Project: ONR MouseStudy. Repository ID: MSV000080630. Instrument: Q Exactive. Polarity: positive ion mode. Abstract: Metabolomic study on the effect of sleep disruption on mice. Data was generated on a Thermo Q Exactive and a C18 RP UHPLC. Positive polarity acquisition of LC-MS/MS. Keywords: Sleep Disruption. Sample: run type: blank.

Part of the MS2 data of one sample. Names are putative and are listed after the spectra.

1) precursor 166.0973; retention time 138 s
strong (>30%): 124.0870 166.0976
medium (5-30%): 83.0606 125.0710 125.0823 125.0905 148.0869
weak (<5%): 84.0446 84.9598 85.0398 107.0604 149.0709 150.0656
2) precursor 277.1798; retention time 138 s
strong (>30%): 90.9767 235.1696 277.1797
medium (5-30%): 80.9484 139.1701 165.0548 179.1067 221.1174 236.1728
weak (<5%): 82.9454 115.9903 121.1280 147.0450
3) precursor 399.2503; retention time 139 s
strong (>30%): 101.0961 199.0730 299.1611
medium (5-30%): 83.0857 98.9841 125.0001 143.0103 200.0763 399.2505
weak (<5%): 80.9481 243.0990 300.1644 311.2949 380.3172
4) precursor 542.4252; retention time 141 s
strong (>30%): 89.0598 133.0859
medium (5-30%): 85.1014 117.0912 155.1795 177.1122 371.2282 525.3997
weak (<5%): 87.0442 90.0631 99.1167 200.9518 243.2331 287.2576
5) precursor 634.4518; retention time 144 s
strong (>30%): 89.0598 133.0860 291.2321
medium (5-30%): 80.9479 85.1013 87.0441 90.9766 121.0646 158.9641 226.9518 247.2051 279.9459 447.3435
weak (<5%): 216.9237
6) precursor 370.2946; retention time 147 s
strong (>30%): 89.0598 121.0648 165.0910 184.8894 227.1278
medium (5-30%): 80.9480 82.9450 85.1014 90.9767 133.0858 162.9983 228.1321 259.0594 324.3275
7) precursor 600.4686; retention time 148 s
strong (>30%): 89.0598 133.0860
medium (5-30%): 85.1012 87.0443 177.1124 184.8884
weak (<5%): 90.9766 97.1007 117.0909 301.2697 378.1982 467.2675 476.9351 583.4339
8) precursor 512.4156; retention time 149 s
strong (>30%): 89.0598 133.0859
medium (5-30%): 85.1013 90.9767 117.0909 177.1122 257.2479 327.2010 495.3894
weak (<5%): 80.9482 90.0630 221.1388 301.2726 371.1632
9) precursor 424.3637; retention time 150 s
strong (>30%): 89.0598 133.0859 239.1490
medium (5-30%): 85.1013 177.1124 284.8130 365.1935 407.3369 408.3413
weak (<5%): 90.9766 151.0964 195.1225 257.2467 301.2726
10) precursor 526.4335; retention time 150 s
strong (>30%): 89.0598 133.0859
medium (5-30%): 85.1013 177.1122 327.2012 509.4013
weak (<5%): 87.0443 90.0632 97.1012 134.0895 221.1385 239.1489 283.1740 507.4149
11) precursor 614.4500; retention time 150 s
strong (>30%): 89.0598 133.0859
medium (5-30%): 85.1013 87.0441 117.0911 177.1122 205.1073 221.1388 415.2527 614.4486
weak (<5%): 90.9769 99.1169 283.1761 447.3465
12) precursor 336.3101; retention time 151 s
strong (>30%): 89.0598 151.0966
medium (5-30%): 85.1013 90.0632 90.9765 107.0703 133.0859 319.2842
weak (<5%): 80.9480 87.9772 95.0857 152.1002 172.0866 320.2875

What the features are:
1 (166.0973): The ion is C8H12N3O+.
Peak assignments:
83.0606: C4H7N2+ loss of C4H5NO
124.0870: C6H10N3+ loss of C2H2O
125.0710: C6H9N2O+ loss of C2H3N
148.0869: C8H10N3+ loss of H2O
166.0976: precursor
2 (277.1798): The ion is C17H25O3+. Estimated probability 0.97.
Peak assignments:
165.0548: C9H9O3+ loss of C8H16
179.1067: C11H15O2+ loss of C6H10O
221.1174: C13H17O3+ loss of C4H8
235.1696: C15H23O2+ loss of C2H2O
277.1797: precursor
Candidates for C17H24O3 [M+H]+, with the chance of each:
0.12 2-octoxy-3-phenylprop-2-enoic acid, CCCCCCCCOC(=Cc1ccccc1)C(=O)O
0.06 C=C(C)COc1cc(C)c(OC(C)=O)c(C(C)(C)C)c1
0.05 1-(4-hexoxy-2-hydroxy-5-prop-2-enylphenyl)ethanone, C=CCc1cc(C(C)=O)c(O)cc1OCCCCCC
0.77 none of these
3 (399.2503): Level 3: C18H39O7P | [M+H]+ | Tri(butoxyethyl)phosphate or isomer | C(COCCCC)OP(=O)(OCCOCCCC)OCCOCCCC. Compound class: Organic acids and derivatives > Organic phosphoric acids and derivatives.
Peak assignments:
83.0857: C6H11+
98.9841: H4O4P+
101.0961: C6H13O+
125.0001: C2H6O4P+
143.0103: C2H8O5P+
199.0730: C6H16O5P+
243.0990: C8H20O6P+ loss of C10H20O
299.1611: C12H28O6P+ loss of C6H12O
399.2505: precursor
4 (542.4252): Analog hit: Polidocanol | CCCCCCCCCCCCOCCOCCOCCOCCOCCOCCOCCOCCOCCO | [M+NH4]+ | delta -58.0419 | -C3H6O. Ion C27H60NO9+, neutral C27H56O9. The scaffold is a hypothesis.
Peak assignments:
85.1014: C6H13+
87.0442: C4H7O2+
89.0598: C4H9O2+
99.1167: C7H15+
117.0912: C6H13O2+
133.0859: C6H13O3+
155.1795: C11H23+
177.1122: C8H17O4+
243.2331: C15H31O2+
371.2282: C16H35O9+ loss of C11H25N
525.3997: C27H57O9+ loss of NH3
5 (634.4518): Level 3: C33H60O10 | [M+NH4]+ | Nonoxynol-9 or isomer | CCCCCCCCCc1ccc(OCCOCCOCCOCCOCCOCCOCCOCCOCCO)cc1. Compound class: Benzenoids / Phenol ethers.
Peak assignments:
85.1013: C6H13+
87.0441: C4H7O2+
89.0598: C4H9O2+
121.0646: C8H9O+
133.0860: C6H13O3+
247.2051: C17H27O+
291.2321: C19H31O2+
6 (370.2946): Ion C21H40NO4+, likely [M+NH4]+ of C21H36O4; structure open.
Peak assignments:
85.1014: C6H13+
121.0648: C8H9O+
165.0910: C10H13O2+
227.1278: C12H19O4+ loss of C9H21N
Candidates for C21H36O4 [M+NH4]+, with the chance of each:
0.19 CCCCCCC(C)(C)c1ccc(OCCOCCOCCO)cc1
0.81 none of these
7 (600.4686): Tentative: Polidocanol (C30H62O10, [M+NH4]+), CCCCCCCCCCCCOCCOCCOCCOCCOCCOCCOCCOCCOCCO, or a close isomer. The spectrum does not place double bonds or branches. Compound class: Organic oxygen compounds > Organooxygen compounds.
Peak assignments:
85.1012: C6H13+
89.0598: C4H9O2+
117.0909: C6H13O2+
133.0860: C6H13O3+
177.1124: C8H17O4+
8 (512.4156): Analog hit: Polidocanol | CCCCCCCCCCCCOCCOCCOCCOCCOCCOCCOCCOCCOCCO | [M+NH4]+ | delta -88.0524 | -C4H8O2. Ion C26H58NO8+, neutral C26H54O8. The link is tentative.
Peak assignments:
85.1013: C6H13+
89.0598: C4H9O2+
117.0909: C6H13O2+
133.0859: C6H13O3+
177.1122: C8H17O4+
221.1388: C10H21O5+
257.2479: C16H33O2+
327.2010: C14H31O8+ loss of C12H27N
495.3894: C26H55O8+ loss of NH3
9 (424.3637): Laureth-5, CCCCCCCCCCCCOCCOCCOCCOCCOCCO or a close isomer (C22H46O6, [M+NH4]+). Likely class: Organooxygen compounds. Estimated probability 0.94.
Peak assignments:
85.1013: C6H13+
195.1225: C8H19O5+
239.1490: C10H23O6+ loss of C12H27N
407.3369: C22H47O6+ loss of NH3
Candidates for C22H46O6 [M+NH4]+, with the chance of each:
0.48 Laureth-5, CCCCCCCCCCCCOCCOCCOCCOCCOCCO
0.52 none of these
10 (526.4335): Ion C27H60NO8+, likely [M+NH4]+ of C27H56O8; structure open. Likely class: Organooxygen compounds. Estimated probability 0.96.
Peak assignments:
85.1013: C6H13+
87.0443: C4H7O2+
239.1489: C10H23O6+
327.2012: C14H31O8+ loss of C13H29N
Candidates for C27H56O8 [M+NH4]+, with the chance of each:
0.19 CCCCCCCCCCCCCOCCOCCOCCOCCOCCOCCOCCO
0.10 CCCCCCCCCCCC(C)OCCOCCOCCOCCOCCOCCOCCO (in silico)
0.71 none of these
11 (614.4500): Ion C30H64NO11+, likely [M+NH4]+ of C30H60O11; structure open. Likely class: Carboxylic acids and derivatives.
Peak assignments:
85.1013: C6H13+
87.0441: C4H7O2+
89.0598: C4H9O2+
117.0911: C6H13O2+
133.0859: C6H13O3+
177.1122: C8H17O4+
205.1073: C9H17O5+
221.1388: C10H21O5+
415.2527: C18H39O10+ loss of C12H25NO
614.4486: precursor
Candidates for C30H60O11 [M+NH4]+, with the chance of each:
0.11 CCCCCCCCCCCOCCOCCOCCOCCOCCOCCOCCOCCOCCC(=O)O (in silico)
0.06 CCCCCCCCCCCC(=O)OCCOCCOCCOCCOCCOCCOCCOCCOCCO
0.06 CCCCCCCCCCCOCCOCCOCCOCCOCCOCCOCCOCCOCC(=O)OC (in silico)
0.77 none of these
12 (336.3101): Triethylene Glycol Monododecyl Ether, CCCCCCCCCCCCOCCOCCOCCO or a close isomer (C18H38O4, [M+NH4]+). Likely class: Organooxygen compounds. Estimated probability 0.94.
Peak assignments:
85.1013: C6H13+
107.0703: C4H11O3+
151.0966: C6H15O4+ loss of C12H27N
319.2842: C18H39O4+ loss of NH3
Candidates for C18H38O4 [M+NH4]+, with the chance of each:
0.48 Triethylene Glycol Monododecyl Ether, CCCCCCCCCCCCOCCOCCOCCO
0.06 2-[2-[2-(10-methylundecoxy)ethoxy]ethoxy]ethanol, CC(C)CCCCCCCCCOCCOCCOCCO
0.05 2-[2-[2-(3-methylundecoxy)ethoxy]ethoxy]ethanol, CCCCCCCCC(C)CCOCCOCCOCCO
0.04 2-[2-[2-(9-methylundecoxy)ethoxy]ethoxy]ethanol, CCC(C)CCCCCCCCOCCOCCOCCO
0.03 2-[2-[2-(5-methylundecoxy)ethoxy]ethoxy]ethanol, CCCCCCC(C)CCCCOCCOCCOCCO
0.34 none of these
